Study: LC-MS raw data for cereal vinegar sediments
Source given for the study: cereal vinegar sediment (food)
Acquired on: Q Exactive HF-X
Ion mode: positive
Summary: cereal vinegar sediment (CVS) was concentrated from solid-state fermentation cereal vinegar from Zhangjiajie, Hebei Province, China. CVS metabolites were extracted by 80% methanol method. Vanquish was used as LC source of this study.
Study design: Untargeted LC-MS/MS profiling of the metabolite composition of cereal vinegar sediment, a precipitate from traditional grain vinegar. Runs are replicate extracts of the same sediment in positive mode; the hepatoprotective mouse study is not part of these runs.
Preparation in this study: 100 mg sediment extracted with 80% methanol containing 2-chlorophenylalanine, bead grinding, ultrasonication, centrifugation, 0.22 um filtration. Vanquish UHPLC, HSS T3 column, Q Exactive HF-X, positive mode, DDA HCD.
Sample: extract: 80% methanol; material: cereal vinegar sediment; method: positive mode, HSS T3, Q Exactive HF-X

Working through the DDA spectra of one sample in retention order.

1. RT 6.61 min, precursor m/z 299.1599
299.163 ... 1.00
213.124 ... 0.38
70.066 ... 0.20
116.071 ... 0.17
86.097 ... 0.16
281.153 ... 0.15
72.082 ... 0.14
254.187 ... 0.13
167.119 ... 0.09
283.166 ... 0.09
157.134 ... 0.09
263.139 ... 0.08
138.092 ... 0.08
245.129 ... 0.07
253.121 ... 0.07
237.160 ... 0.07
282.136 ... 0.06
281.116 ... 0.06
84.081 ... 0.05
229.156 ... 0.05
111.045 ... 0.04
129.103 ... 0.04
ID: The ion is C14H23N2O5+. Estimated probability 0.99.
Fragment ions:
70.066 = C4H8N+
72.082 = C4H10N+
84.081 = C5H10N+
86.097 = C5H12N+
111.045 = C6H7O2+ (loss of C8H16N2O3)
116.071 = C5H10NO2+ (loss of C9H13NO3)
129.103 = C6H13N2O+ (loss of C8H10O4)
138.092 = C8H12NO+ (loss of C6H11NO4)
157.134 = C8H17N2O+ (loss of C6H6O4)
167.119 = C9H15N2O+ (loss of C5H8O4)
213.124 = C10H17N2O3+ (loss of C4H6O2)
229.156 = C11H21N2O3+ (loss of C3H2O2)
237.160 = C13H21N2O2+ (loss of CH2O3)
245.129 = C14H17N2O2+ (loss of 3 H2O)
263.139 = C14H19N2O3+ (loss of 2 H2O)
299.163 = C14H23N2O5+ (precursor)

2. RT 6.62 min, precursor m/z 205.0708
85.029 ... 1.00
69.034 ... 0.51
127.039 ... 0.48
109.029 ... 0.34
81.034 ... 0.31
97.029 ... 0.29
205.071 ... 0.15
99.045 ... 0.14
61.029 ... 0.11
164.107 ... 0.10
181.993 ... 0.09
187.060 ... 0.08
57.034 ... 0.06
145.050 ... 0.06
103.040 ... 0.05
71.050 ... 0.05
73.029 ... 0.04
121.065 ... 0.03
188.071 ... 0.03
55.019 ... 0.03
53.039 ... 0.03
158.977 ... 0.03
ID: The ion is C8H13O6+. Estimated probability 1.00.
Fragment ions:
57.034 = C3H5O+ (loss of C5H8O5)
61.029 = C2H5O2+ (loss of C6H8O4)
69.034 = C4H5O+ (loss of C4H8O5)
71.050 = C4H7O+ (loss of C4H6O5)
81.034 = C5H5O+ (loss of C3H8O5)
85.029 = C4H5O2+ (loss of C4H8O4)
97.029 = C5H5O2+ (loss of C3H8O4)
99.045 = C5H7O2+ (loss of C3H6O4)
103.040 = C4H7O3+ (loss of C4H6O3)
109.029 = C6H5O2+ (loss of C2H8O4)
127.039 = C6H7O3+ (loss of C2H6O3)
145.050 = C6H9O4+ (loss of C2H4O2)
187.060 = C8H11O5+ (loss of H2O)
205.071 = C8H13O6+ (precursor)

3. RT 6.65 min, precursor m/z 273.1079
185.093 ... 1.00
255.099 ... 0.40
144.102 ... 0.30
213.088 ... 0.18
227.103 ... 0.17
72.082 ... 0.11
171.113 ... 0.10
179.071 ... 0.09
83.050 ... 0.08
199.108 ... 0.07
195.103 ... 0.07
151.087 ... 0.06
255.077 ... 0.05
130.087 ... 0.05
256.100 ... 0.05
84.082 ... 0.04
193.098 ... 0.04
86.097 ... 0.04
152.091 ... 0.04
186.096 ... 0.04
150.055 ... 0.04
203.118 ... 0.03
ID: Likely formula C11H16N2O6 ([M+H]+, ion C11H17N2O6+). Class: Carboxylic acids and derivatives. Estimated probability 0.85.
Fragment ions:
72.082 = C4H10N+
83.050 = C5H7O+ (loss of C6H10N2O5)
84.082 = C5H10N+ (loss of C6H7NO6)
86.097 = C5H12N+ (loss of C6H5NO6)
130.087 = C6H12NO2+ (loss of C5H5NO4)
144.102 = C7H14NO2+ (loss of C4H3NO4)
151.087 = C8H11N2O+ (loss of C3H6O5)
171.113 = C8H15N2O2+ (loss of C3H2O4)
179.071 = C10H11O3+ (loss of CH6N2O3)
185.093 = C8H13N2O3+ (loss of C3H4O3)
193.098 = C10H13N2O2+ (loss of CH4O4)
199.108 = C9H15N2O3+ (loss of C2H2O3)
213.088 = C9H13N2O4+ (loss of C2H4O2)
227.103 = C10H15N2O4+ (loss of CH2O2)
255.099 = C11H15N2O5+ (loss of H2O)

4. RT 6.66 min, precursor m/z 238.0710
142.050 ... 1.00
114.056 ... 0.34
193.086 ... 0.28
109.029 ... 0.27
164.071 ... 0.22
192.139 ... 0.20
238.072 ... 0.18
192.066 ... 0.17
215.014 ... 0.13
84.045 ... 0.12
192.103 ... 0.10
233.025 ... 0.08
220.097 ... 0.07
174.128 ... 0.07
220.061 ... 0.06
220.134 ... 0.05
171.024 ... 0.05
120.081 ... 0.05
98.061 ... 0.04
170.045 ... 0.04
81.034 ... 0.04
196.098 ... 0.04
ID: The ion is C11H12NO5+. Class: Carboxylic acids and derivatives. May be an in-source fragment. Estimated probability 1.00.
Fragment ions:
84.045 = C4H6NO+ (loss of C7H6O4)
109.029 = C6H5O2+ (loss of C5H7NO3)
114.056 = C5H8NO2+ (loss of C6H4O3)
120.081 = C8H10N+ (loss of C3H2O5)
142.050 = C6H8NO3+ (loss of C5H4O2)
164.071 = C9H10NO2+ (loss of C2H2O3)
192.066 = C10H10NO3+ (loss of CH2O2)
220.061 = C11H10NO4+ (loss of H2O)
238.072 = C11H12NO5+ (precursor)

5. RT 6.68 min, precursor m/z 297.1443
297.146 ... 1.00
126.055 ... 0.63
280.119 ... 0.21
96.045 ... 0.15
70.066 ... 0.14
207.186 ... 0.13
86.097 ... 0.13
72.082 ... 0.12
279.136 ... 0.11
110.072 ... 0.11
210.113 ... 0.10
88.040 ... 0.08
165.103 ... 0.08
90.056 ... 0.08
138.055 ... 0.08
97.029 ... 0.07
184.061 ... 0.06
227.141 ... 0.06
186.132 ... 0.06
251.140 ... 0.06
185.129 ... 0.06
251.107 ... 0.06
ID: The ion is C14H21N2O5+. Estimated probability 1.00.
Fragment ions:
70.066 = C4H8N+
72.082 = C4H10N+
86.097 = C5H12N+
88.040 = C3H6NO2+
90.056 = C3H8NO2+
96.045 = C5H6NO+
97.029 = C5H5O2+
126.055 = C6H8NO2+ (loss of C8H13NO3)
138.055 = C7H8NO2+ (loss of C7H13NO3)
165.103 = C9H13N2O+ (loss of C5H8O4)
184.061 = C8H10NO4+ (loss of C6H11NO)
185.129 = C9H17N2O2+ (loss of C5H4O3)
210.113 = C11H16NO3+ (loss of C3H5NO2)
227.141 = C11H19N2O3+ (loss of C3H2O2)
251.140 = C13H19N2O3+ (loss of CH2O2)
280.119 = C14H18NO5+ (loss of NH3)
297.146 = C14H21N2O5+ (precursor)
